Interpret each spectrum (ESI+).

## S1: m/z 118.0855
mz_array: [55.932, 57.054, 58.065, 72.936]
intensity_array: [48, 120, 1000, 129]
Composition C5H12NO2+; not identified further. Class: Carboxylic acids and derivatives. Confidence 1.00. Retention 5 s.
Peaks:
- m/z 58.065 C3H8N+

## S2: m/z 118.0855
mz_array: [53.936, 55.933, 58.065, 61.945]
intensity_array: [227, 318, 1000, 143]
Composition C5H12NO2+; not identified further. Confidence 0.98. Retention 7 s.
Peaks:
- m/z 58.065 C3H8N+

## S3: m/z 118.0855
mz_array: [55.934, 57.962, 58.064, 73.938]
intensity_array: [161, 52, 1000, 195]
Composition C5H12NO2+; not identified further. Confidence 0.98. Retention 10 s.
Peaks:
- m/z 58.064 C3H8N+

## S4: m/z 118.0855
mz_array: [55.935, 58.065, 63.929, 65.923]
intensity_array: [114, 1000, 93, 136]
Composition C5H12NO2+; not identified further. Confidence 0.98. Retention 17 s.
Peaks:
- m/z 58.065 C3H8N+

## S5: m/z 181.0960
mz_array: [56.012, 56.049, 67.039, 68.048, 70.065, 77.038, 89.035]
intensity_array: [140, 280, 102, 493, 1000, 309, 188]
Composition C9H13N2O2+; not identified further. Confidence 0.99. Retention 34 s.
Peaks:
- m/z 89.035 C2H5N2O2+
- m/z 77.038 C6H5+
- m/z 70.065 C4H8N+
- m/z 56.049 C3H6N+
- m/z 56.012 C2H2NO+

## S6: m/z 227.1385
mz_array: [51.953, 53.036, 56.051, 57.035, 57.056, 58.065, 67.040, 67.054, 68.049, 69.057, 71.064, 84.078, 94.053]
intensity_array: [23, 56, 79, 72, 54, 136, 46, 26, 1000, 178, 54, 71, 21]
Likely formula C11H18N2O3 ([M+H]+, ion C11H19N2O3+). Confidence 0.95. Retention 56 s.
Chance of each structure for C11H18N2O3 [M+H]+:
- CC(C)CC1NC(=O)C2C(O)CCN2C1=O, p=0.10
- cyclo(L-Leu-L-4-Hyp), CC(C)CC1NC(=O)C2CC(O)CN2C1=O, p=0.09
- CCC(C)C1NC(=O)C2C(O)CCN2C1=O, p=0.06
- CCC(C)C1NC(=O)C2CC(O)CN2C1=O, p=0.04
- none of these, p=0.71
Peaks:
- m/z 68.049 C4H6N+
- m/z 58.065 C3H8N+
- m/z 57.035 C3H5O+

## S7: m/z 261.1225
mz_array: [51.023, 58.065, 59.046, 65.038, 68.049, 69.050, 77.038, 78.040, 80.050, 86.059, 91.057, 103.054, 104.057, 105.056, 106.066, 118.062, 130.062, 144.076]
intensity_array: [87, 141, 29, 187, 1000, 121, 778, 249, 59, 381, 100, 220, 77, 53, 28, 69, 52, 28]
Likely formula C14H16N2O3 ([M+H]+, ion C14H17N2O3+). Class: Carboxylic acids and derivatives. Confidence 0.98. Retention 61 s.
Chance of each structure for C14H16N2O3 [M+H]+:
- cyclo(Phe-4-Hyp), O=C1C(Cc2ccccc2)N=C(O)C2CC(O)CN12, p=0.34
- cyclo(-L-Phe-D-6-Hyp), O=C1C(Cc2ccccc2)N=C(O)C2(O)CCCN12, p=0.07
- CC12CCC(=O)N1C(Cc1ccccc1)C(=O)N2O, p=0.06
- O=C1NC(Cc2ccccc2)C(=O)N2CCC(O)C12, p=0.05
- none of these, p=0.48
Peaks:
- m/z 103.054 C8H7+
- m/z 86.059 C4H8NO+
- m/z 80.050 C5H6N+
- m/z 77.038 C6H5+
- m/z 68.049 C4H6N+
- m/z 65.038 C5H5+
- m/z 58.065 C3H8N+
- m/z 51.023 C4H3+

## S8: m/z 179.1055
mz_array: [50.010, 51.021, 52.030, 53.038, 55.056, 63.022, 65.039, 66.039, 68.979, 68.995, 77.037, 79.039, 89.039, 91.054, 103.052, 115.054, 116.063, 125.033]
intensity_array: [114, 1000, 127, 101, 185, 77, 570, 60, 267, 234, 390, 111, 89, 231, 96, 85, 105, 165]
Composition C11H15O2+; not identified further. Confidence 0.99. Retention 82 s.
Peaks:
- m/z 115.054 C9H7+
- m/z 91.054 C7H7+
- m/z 89.039 C7H5+
- m/z 77.037 C6H5+
- m/z 68.995 C3HO2+
- m/z 65.039 C5H5+
- m/z 63.022 C5H3+
- m/z 55.056 C4H7+
- m/z 53.038 C4H5+
- m/z 51.021 C4H3+

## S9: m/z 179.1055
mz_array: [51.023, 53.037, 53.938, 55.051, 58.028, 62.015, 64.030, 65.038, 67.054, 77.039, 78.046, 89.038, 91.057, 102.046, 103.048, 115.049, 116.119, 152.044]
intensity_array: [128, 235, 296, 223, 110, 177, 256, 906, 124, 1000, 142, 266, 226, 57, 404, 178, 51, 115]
Likely formula C11H14O2 ([M+H]+, ion C11H15O2+). Confidence 0.96. Retention 83 s.
Peaks:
- m/z 89.038 C7H5+
- m/z 77.039 C6H5+
- m/z 67.054 C5H7+
- m/z 65.038 C5H5+
- m/z 53.037 C4H5+
- m/z 51.023 C4H3+

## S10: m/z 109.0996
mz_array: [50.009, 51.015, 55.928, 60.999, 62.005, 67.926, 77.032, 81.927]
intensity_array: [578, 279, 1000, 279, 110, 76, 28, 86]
No confident match or formula. Retention 96 s.

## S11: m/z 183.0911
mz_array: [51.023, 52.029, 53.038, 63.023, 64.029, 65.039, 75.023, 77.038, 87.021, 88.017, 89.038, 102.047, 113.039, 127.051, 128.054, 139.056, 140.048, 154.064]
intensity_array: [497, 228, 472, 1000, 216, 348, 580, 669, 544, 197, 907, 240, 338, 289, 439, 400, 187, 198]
Likely formula C12H10N2 ([M+H]+, ion C12H11N2+). Confidence 0.96. Retention 101 s.
Chance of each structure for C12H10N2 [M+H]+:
- 5,10-dihydrophenazine, c1ccc2c(c1)Nc1ccccc1N2, p=0.07
- 9H-carbazol-3-amine, Nc1ccc2[nH]c3ccccc3c2c1, p=0.05
- none of these, p=0.88
Peaks:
- m/z 154.064 C11H8N+
- m/z 140.048 C10H6N+
- m/z 113.039 C9H5+
- m/z 89.038 C7H5+
- m/z 77.038 C6H5+
- m/z 65.039 C5H5+
- m/z 63.023 C5H3+
- m/z 53.038 C4H5+
- m/z 51.023 C4H3+

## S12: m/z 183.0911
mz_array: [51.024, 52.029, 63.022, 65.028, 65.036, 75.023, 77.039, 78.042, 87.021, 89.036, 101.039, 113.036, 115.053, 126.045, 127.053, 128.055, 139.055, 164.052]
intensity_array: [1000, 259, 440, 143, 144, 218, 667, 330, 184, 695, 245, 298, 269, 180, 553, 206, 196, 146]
Likely formula C12H10N2 ([M+H]+, ion C12H11N2+). Confidence 0.97. Retention 101 s.
Chance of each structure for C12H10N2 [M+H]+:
- 5,10-dihydrophenazine, c1ccc2c(c1)Nc1ccccc1N2, p=0.07
- 9H-carbazol-3-amine, Nc1ccc2[nH]c3ccccc3c2c1, p=0.05
- none of these, p=0.88
Peaks:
- m/z 139.055 C11H7+
- m/z 127.053 C10H7+
- m/z 115.053 C9H7+
- m/z 101.039 C8H5+
- m/z 77.039 C6H5+
- m/z 63.022 C5H3+
- m/z 51.024 C4H3+

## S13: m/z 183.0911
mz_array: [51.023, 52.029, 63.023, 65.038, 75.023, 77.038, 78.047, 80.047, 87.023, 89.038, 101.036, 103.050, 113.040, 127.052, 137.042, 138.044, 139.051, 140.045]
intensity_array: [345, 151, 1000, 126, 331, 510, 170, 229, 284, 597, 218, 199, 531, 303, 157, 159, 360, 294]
Likely formula C12H10N2 ([M+H]+, ion C12H11N2+). Confidence 0.96. Retention 103 s.
Peaks:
- m/z 127.052 C10H7+
- m/z 113.040 C9H5+
- m/z 89.038 C7H5+
- m/z 77.038 C6H5+
- m/z 65.038 C5H5+
- m/z 63.023 C5H3+
- m/z 51.023 C4H3+

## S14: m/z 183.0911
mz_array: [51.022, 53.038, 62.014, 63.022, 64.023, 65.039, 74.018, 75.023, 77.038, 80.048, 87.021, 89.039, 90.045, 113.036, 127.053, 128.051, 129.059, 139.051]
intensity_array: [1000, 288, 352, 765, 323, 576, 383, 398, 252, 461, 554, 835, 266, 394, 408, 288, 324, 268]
Likely formula C12H10N2 ([M+H]+, ion C12H11N2+). Confidence 0.95. Retention 104 s.
Chance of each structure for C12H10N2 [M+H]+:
- 5,10-dihydrophenazine, c1ccc2c(c1)Nc1ccccc1N2, p=0.07
- 9H-carbazol-3-amine, Nc1ccc2[nH]c3ccccc3c2c1, p=0.05
- none of these, p=0.88
Peaks:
- m/z 127.053 C10H7+
- m/z 89.039 C7H5+
- m/z 80.048 C5H6N+
- m/z 77.038 C6H5+
- m/z 65.039 C5H5+
- m/z 63.022 C5H3+
- m/z 53.038 C4H5+
- m/z 51.022 C4H3+

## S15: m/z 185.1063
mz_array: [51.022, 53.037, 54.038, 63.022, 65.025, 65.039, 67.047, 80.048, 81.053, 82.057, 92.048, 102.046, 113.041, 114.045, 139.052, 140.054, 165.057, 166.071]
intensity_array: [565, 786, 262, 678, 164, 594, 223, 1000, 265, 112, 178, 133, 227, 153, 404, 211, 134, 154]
Likely formula C12H12N2 ([M+H]+, ion C12H13N2+). Confidence 0.95. Retention 108 s.
Peaks:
- m/z 92.048 C6H6N+
- m/z 80.048 C5H6N+
- m/z 65.039 C5H5+
- m/z 63.022 C5H3+
- m/z 53.037 C4H5+
- m/z 51.022 C4H3+

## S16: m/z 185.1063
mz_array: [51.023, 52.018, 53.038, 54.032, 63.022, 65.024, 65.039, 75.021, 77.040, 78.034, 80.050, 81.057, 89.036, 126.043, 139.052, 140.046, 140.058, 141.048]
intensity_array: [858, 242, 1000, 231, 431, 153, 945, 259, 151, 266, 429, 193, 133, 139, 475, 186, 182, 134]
Likely formula C12H12N2 ([M+H]+, ion C12H13N2+). Confidence 0.96. Retention 109 s.
Peaks:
- m/z 139.052 C11H7+
- m/z 80.050 C5H6N+
- m/z 78.034 C5H4N+
- m/z 65.039 C5H5+
- m/z 63.022 C5H3+
- m/z 54.032 C3H4N+
- m/z 53.038 C4H5+
- m/z 52.018 C3H2N+
- m/z 51.023 C4H3+

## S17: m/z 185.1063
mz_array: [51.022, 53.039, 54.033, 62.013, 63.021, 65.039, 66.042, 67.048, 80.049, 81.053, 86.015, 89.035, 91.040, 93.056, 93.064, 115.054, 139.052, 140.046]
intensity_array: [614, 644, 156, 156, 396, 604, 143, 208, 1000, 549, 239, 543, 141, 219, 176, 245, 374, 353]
Likely formula C12H12N2 ([M+H]+, ion C12H13N2+). Confidence 0.96. Retention 110 s.
Peaks:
- m/z 139.052 C11H7+
- m/z 115.054 C9H7+
- m/z 80.049 C5H6N+
- m/z 65.039 C5H5+
- m/z 63.021 C5H3+
- m/z 54.033 C3H4N+
- m/z 53.039 C4H5+
- m/z 51.022 C4H3+

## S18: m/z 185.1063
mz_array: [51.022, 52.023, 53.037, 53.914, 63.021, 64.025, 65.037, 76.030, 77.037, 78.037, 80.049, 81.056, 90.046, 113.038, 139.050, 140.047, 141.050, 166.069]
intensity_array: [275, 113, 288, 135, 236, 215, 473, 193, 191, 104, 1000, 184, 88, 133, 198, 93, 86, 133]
Likely formula C12H12N2 ([M+H]+, ion C12H13N2+). Confidence 0.96. Retention 110 s.
Peaks:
- m/z 113.038 C9H5+
- m/z 80.049 C5H6N+
- m/z 77.037 C6H5+
- m/z 65.037 C5H5+
- m/z 63.021 C5H3+
- m/z 53.037 C4H5+
- m/z 51.022 C4H3+

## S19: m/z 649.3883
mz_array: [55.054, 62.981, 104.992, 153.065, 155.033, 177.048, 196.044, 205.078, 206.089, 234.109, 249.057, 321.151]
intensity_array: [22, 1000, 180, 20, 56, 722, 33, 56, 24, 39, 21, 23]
Unknown. Retention 131 s.

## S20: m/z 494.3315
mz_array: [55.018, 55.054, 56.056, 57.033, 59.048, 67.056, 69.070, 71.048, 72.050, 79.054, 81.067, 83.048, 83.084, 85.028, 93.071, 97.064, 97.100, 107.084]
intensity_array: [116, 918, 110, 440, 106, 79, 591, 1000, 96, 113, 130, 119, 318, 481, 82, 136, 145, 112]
Likely formula C24H44O9 ([M+NH4]+, ion C24H48NO9+). Confidence 0.98. Retention 131 s.
Peaks:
- m/z 107.084 C8H11+
- m/z 97.100 C7H13+
- m/z 97.064 C6H9O+
- m/z 85.028 C4H5O2+
- m/z 83.084 C6H11+
- m/z 83.048 C5H7O+
- m/z 79.054 C6H7+
- m/z 71.048 C4H7O+
- m/z 69.070 C5H9+
- m/z 59.048 C3H7O+
- m/z 57.033 C3H5O+
- m/z 55.054 C4H7+
- m/z 55.018 C3H3O+

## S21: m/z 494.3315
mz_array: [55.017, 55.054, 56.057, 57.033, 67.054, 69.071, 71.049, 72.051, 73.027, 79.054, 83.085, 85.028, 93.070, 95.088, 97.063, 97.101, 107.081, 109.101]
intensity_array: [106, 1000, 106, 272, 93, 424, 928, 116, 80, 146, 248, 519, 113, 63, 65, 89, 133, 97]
Likely formula C24H44O9 ([M+NH4]+, ion C24H48NO9+). Confidence 0.98. Retention 132 s.
Peaks:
- m/z 109.101 C8H13+
- m/z 97.101 C7H13+
- m/z 97.063 C6H9O+
- m/z 93.070 C7H9+
- m/z 85.028 C4H5O2+
- m/z 83.085 C6H11+
- m/z 79.054 C6H7+
- m/z 73.027 C3H5O2+
- m/z 71.049 C4H7O+
- m/z 69.071 C5H9+
- m/z 67.054 C5H7+
- m/z 57.033 C3H5O+
- m/z 55.054 C4H7+
- m/z 55.017 C3H3O+

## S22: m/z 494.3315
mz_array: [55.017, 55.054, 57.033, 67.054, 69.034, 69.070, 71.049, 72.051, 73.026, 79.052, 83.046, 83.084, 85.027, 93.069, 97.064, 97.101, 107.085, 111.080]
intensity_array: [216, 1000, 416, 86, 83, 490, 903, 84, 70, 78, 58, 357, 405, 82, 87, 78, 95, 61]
Likely formula C24H44O9 ([M+NH4]+, ion C24H48NO9+). Confidence 0.98. Retention 132 s.
Peaks:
- m/z 111.080 C7H11O+
- m/z 107.085 C8H11+
- m/z 97.101 C7H13+
- m/z 97.064 C6H9O+
- m/z 93.069 C7H9+
- m/z 85.027 C4H5O2+
- m/z 83.084 C6H11+
- m/z 71.049 C4H7O+
- m/z 69.070 C5H9+
- m/z 69.034 C4H5O+
- m/z 67.054 C5H7+
- m/z 57.033 C3H5O+
- m/z 55.054 C4H7+
- m/z 55.017 C3H3O+

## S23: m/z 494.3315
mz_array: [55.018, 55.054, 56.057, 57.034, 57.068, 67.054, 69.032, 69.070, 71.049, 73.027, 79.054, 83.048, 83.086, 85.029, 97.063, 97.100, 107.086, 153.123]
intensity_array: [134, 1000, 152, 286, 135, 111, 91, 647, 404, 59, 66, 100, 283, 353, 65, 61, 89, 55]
Likely formula C24H44O9 ([M+NH4]+, ion C24H48NO9+). Confidence 0.97. Retention 133 s.
Peaks:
- m/z 107.086 C8H11+
- m/z 97.100 C7H13+
- m/z 97.063 C6H9O+
- m/z 85.029 C4H5O2+
- m/z 83.086 C6H11+
- m/z 83.048 C5H7O+
- m/z 79.054 C6H7+
- m/z 73.027 C3H5O2+
- m/z 71.049 C4H7O+
- m/z 69.070 C5H9+
- m/z 69.032 C4H5O+
- m/z 67.054 C5H7+
- m/z 57.068 C4H9+
- m/z 57.034 C3H5O+
- m/z 55.054 C4H7+
- m/z 55.018 C3H3O+

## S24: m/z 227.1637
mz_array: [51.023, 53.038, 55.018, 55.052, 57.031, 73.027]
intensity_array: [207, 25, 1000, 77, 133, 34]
Likely formula C13H22O3 ([M+H]+, ion C13H23O3+). Confidence 0.91. Retention 134 s.
Chance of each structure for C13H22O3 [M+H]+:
- 8-ethenoxyoctyl prop-2-enoate, C=COCCCCCCCCOC(=O)C=C, p=0.12
- none of these, p=0.88
Peaks:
- m/z 55.018 C3H3O+
- m/z 51.023 C4H3+

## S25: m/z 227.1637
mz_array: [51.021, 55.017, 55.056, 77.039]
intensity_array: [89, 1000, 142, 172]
Likely formula C13H22O3 ([M+H]+, ion C13H23O3+). Confidence 0.91. Retention 134 s.
Chance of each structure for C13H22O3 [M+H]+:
- 8-ethenoxyoctyl prop-2-enoate, C=COCCCCCCCCOC(=O)C=C, p=0.12
- none of these, p=0.88
Peaks:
- m/z 77.039 C6H5+
- m/z 55.017 C3H3O+

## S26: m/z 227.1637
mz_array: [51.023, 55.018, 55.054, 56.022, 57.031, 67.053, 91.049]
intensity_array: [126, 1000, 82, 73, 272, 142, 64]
Likely formula C13H22O3 ([M+H]+, ion C13H23O3+). Confidence 0.90. Retention 135 s.
Chance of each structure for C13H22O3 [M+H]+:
- 8-ethenoxyoctyl prop-2-enoate, C=COCCCCCCCCOC(=O)C=C, p=0.12
- none of these, p=0.88
Peaks:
- m/z 67.053 C5H7+
- m/z 55.054 C4H7+
- m/z 55.018 C3H3O+
- m/z 51.023 C4H3+

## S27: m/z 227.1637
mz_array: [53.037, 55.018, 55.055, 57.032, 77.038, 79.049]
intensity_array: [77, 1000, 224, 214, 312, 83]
Likely formula C13H22O3 ([M+H]+, ion C13H23O3+). Confidence 0.92. Retention 135 s.
Chance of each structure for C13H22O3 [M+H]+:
- 8-ethenoxyoctyl prop-2-enoate, C=COCCCCCCCCOC(=O)C=C, p=0.12
- none of these, p=0.88
Peaks:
- m/z 77.038 C6H5+
- m/z 57.032 C3H5O+
- m/z 55.055 C4H7+
- m/z 55.018 C3H3O+
- m/z 53.037 C4H5+

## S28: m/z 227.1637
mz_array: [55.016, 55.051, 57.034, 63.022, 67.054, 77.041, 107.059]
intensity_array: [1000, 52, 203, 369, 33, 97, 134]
Composition C13H23O3+; not identified further. Confidence 0.99. Retention 137 s.
Peaks:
- m/z 63.022 C5H3+
- m/z 57.034 C3H5O+
- m/z 55.016 C3H3O+

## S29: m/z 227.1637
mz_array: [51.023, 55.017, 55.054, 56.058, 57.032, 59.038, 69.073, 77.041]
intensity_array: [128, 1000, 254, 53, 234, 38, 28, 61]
Likely formula C13H22O3 ([M+H]+, ion C13H23O3+). Confidence 0.92. Retention 141 s.
Chance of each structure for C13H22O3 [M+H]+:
- 8-ethenoxyoctyl prop-2-enoate, C=COCCCCCCCCOC(=O)C=C, p=0.12
- none of these, p=0.88
Peaks:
- m/z 57.032 C3H5O+
- m/z 55.054 C4H7+
- m/z 55.017 C3H3O+
- m/z 51.023 C4H3+

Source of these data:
Organism: Antarctic bacteria
Mass spectrometer: Agilent QTOF
Treatment: lipopolysaccharide (LPS)
Data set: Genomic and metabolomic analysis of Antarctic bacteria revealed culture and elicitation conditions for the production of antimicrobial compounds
